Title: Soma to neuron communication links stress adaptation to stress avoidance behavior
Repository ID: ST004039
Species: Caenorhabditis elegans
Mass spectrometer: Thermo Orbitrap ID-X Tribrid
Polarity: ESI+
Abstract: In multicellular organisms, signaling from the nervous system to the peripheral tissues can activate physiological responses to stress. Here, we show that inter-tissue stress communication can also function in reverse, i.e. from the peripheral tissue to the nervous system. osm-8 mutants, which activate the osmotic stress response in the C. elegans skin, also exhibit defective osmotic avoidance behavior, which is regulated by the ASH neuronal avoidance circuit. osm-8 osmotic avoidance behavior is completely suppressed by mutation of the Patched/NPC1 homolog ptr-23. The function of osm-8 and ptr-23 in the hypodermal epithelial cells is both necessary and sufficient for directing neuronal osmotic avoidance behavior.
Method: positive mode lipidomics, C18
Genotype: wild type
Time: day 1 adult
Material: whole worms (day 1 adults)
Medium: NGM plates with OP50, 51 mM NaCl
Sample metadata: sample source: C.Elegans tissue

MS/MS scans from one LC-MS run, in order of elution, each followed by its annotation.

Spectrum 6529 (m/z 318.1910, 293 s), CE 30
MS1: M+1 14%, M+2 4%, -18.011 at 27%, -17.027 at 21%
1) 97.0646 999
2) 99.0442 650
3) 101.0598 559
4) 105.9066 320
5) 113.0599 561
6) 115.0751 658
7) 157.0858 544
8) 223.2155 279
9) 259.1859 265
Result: Likely formula C15H24O6 ([M+NH4]+, ion C15H28NO6+).
Annotated peaks: 157.0858 = C8H13O3+ | 115.0751 = C6H11O2+ | 113.0599 = C6H9O2+ | 101.0598 = C5H9O2+ | 99.0442 = C5H7O2+ | 97.0646 = C6H9O+

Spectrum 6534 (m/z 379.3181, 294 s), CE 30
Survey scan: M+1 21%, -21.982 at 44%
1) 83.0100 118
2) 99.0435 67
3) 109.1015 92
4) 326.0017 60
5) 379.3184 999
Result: Likely formula C22H44O3 ([M+Na]+, ion C22H44NaO3+). This ion alone may not settle the call.
Annotated peaks: 379.3184 = C22H44NaO3+ (precursor) | 109.1015 = C8H13+ | 99.0435 = C5H7O2+ | 83.0100 = C2H4NaO2+

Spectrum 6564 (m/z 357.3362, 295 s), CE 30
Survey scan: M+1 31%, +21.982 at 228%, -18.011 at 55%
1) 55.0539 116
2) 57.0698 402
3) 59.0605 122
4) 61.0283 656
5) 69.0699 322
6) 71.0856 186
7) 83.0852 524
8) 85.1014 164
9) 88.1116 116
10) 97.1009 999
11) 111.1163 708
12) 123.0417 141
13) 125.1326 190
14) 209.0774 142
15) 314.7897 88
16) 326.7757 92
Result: Likely formula C22H44O3 ([M+H]+, ion C22H45O3+).
Candidates for C22H44O3 [M+H]+, with the chance of each: 20-hydroxyicosyl acetate, CC(=O)OCCCCCCCCCCCCCCCCCCCCO: 23% | something else: 77%
Annotated peaks: 125.1326 = C9H17+ | 111.1163 = C8H15+ | 97.1009 = C7H13+ | 85.1014 = C6H13+ | 83.0852 = C6H11+ | 71.0856 = C5H11+ | 69.0699 = C5H9+ | 61.0283 = C2H5O2+ | 57.0698 = C4H9+ | 55.0539 = C4H7+

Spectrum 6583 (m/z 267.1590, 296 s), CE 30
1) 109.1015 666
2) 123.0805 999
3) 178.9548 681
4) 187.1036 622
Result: Ion formula C15H23O4+; adduct and structure open.
Annotated peaks: 123.0805 = C8H11O+ | 109.1015 = C8H13+

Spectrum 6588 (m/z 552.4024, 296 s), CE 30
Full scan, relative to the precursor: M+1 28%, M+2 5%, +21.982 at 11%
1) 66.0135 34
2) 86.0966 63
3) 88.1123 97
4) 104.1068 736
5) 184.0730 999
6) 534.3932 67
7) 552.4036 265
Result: Fragments are those of a lysophosphatidylcholine. Mass fits LPC 20:0, C28H58NO7P, as [M+H]+.
Annotated peaks: 552.4036 = C28H59NO7P+ (precursor) | 184.0730 = C5H15NO4P+ | 104.1068 = C5H14NO+ | 88.1123 = C5H14N+ | 86.0966 = C5H12N+

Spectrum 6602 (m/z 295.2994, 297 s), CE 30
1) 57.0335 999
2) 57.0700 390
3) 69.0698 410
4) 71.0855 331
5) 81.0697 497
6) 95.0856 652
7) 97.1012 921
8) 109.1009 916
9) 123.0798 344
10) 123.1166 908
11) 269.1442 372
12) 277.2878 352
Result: Ion formula C20H39O+; adduct and structure open.
Candidates for C20H38O [M+H]+, with the chance of each: icos-11-en-3-one, CCCCCCCCC=CCCCCCCCC(=O)CC: 8% | something else: 92%
Annotated peaks: 277.2878 = C20H37+ (loss of H2O) | 123.1166 = C9H15+ | 109.1009 = C8H13+ | 97.1012 = C7H13+ | 95.0856 = C7H11+ | 81.0697 = C6H9+ | 71.0855 = C5H11+ | 69.0698 = C5H9+ | 57.0700 = C4H9+ | 57.0335 = C3H5O+

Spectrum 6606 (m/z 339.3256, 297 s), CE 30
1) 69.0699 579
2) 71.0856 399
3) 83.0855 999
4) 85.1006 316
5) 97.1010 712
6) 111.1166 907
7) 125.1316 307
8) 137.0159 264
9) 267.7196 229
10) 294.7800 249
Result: Ion formula C22H43O2+; adduct and structure open.
Annotated peaks: 125.1316 = C9H17+ | 111.1166 = C8H15+ | 97.1010 = C7H13+ | 85.1006 = C6H13+ | 83.0855 = C6H11+ | 71.0856 = C5H11+ | 69.0699 = C5H9+

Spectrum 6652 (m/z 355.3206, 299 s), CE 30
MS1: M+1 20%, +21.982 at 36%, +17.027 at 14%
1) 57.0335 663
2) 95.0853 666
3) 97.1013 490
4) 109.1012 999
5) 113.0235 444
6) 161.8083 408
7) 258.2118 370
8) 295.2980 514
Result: Ion formula C22H43O3+; adduct and structure open.
Annotated peaks: 295.2980 = C20H39O+ (loss of C2H4O2) | 109.1012 = C8H13+ | 97.1013 = C7H13+ | 95.0853 = C7H11+ | 57.0335 = C3H5O+

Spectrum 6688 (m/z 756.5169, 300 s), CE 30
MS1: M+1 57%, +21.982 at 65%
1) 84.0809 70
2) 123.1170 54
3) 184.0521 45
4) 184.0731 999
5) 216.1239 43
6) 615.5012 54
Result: Ion formula C41H75NO9P+; adduct and structure open. Likely class: Glycerophospholipids.
Annotated peaks: 184.0731 = C5H15NO4P+ | 123.1170 = C9H15+ | 84.0809 = C5H10N+

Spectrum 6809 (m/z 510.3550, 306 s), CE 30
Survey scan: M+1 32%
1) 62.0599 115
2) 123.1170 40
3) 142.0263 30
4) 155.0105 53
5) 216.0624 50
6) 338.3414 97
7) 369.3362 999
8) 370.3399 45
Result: Lipid: LPE 20:0 (C25H52NO7P, [M+H]+).
Annotated peaks: 369.3362 = C23H45O3+ | 338.3414 = C22H44NO+ | 216.0624 = C5H15NO6P+ | 155.0105 = C3H8O5P+ | 123.1170 = C9H15+ | 62.0599 = C2H8NO+

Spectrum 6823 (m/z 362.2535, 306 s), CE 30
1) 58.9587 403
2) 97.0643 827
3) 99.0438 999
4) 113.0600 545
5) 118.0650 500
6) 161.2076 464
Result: Ion formula C18H36NO6+; adduct and structure open.
Annotated peaks: 118.0650 = C8H8N+ | 113.0600 = C6H9O2+ | 99.0438 = C5H7O2+ | 97.0643 = C6H9O+

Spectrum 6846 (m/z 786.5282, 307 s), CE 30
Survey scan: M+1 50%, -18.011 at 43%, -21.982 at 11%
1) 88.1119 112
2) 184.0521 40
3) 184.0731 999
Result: Ion formula C42H77NO10P+; adduct and structure open.
Annotated peaks: 184.0731 = C5H15NO4P+ | 88.1119 = C5H14N+

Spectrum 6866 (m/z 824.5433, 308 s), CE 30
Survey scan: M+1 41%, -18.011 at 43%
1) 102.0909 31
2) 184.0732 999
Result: Ion formula C45H79NO10P+; adduct and structure open.
Annotated peaks: 184.0732 = C5H15NO4P+

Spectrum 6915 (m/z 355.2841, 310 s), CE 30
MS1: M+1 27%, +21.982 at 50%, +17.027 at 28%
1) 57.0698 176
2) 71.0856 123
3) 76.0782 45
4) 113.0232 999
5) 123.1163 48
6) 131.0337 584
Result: Likely formula C21H38O4 ([M+H]+, ion C21H39O4+).
Annotated peaks: 131.0337 = C5H7O4+ | 123.1163 = C9H15+ | 113.0232 = C5H5O3+ | 71.0856 = C5H11+ | 57.0698 = C4H9+

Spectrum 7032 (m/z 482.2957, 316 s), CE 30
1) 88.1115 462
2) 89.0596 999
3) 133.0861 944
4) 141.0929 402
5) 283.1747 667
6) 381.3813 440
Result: Ion formula C22H44NO10+; adduct and structure open.
Annotated peaks: 283.1747 = C12H27O7+ | 133.0861 = C6H13O3+ | 89.0596 = C4H9O2+ | 88.1115 = C5H14N+

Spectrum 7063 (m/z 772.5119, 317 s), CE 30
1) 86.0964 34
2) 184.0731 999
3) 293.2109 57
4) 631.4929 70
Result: Ion formula C41H75NO10P+; adduct and structure open. Likely class: Glycerophospholipids.
Annotated peaks: 631.4929 = C39H67O6+ | 293.2109 = C18H29O3+ | 184.0731 = C5H15NO4P+

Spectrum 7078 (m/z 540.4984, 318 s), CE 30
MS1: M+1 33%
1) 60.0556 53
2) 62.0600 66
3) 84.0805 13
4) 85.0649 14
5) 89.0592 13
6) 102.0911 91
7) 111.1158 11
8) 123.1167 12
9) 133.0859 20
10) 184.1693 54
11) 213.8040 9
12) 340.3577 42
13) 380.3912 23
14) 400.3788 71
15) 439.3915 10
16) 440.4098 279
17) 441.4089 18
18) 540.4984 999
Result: Best ion formula, uncertain: C33H66NO4+.
Annotated peaks: 540.4984 = C33H66NO4+ (precursor) | 441.4089 = C31H53O+ (loss of C2H13NO3) | 440.4098 = C27H54NO3+ | 400.3788 = C24H50NO3+ | 340.3577 = C22H46NO+ | 184.1693 = C11H22NO+ | 123.1167 = C9H15+ | 111.1158 = C8H15+ | 102.0911 = C5H12NO+ | 85.0649 = C5H9O+ | 84.0805 = C5H10N+ | 62.0600 = C2H8NO+

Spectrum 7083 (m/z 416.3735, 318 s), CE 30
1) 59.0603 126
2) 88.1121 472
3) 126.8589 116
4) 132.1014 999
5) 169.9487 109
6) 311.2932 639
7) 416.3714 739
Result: Ion formula C24H50NO4+; adduct and structure open.
Annotated peaks: 416.3714 = C24H50NO4+ (precursor) | 311.2932 = C20H39O2+ | 132.1014 = C6H14NO2+ | 88.1121 = C5H14N+
